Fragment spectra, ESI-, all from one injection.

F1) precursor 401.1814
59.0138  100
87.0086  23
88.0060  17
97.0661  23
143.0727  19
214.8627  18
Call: The ion is C19H29O9-. Estimated probability 0.98. RT = 534 s Collision energy 30.
Peak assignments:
m/z 97.0661 C6H9O-
m/z 87.0086 C3H3O3-
m/z 59.0138 C2H3O2-

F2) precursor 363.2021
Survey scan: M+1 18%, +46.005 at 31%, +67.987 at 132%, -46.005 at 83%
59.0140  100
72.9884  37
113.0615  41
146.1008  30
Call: The ion is C17H31O8-. Estimated probability 0.96. RT = 534 s Collision energy 30.
Peak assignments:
m/z 113.0615 C6H9O2-
m/z 59.0140 C2H3O2-

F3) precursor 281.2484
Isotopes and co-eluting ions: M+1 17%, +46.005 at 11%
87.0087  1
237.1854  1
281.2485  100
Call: The ion is C18H33O2-. Another ion of the same compound would help confirm this. Estimated probability 0.95. RT = 535 s Collision energy 30.
Peak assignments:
m/z 281.2485 C18H33O2- (precursor)
m/z 237.1854 C15H25O2- (loss of C3H8)

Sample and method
Sample origin: Caenorhabditis elegans
Acquired on: Thermo Orbitrap ID-X Tribrid
Method: negative mode lipidomics, C18
Medium: NGM plates with OP50, 51 mM NaCl
Material: whole worms (day 1 adults)
Time: day 1 adult
Genotype: osm-8(dr170) mutant
Sample: sample source: C.Elegans tissue
Title: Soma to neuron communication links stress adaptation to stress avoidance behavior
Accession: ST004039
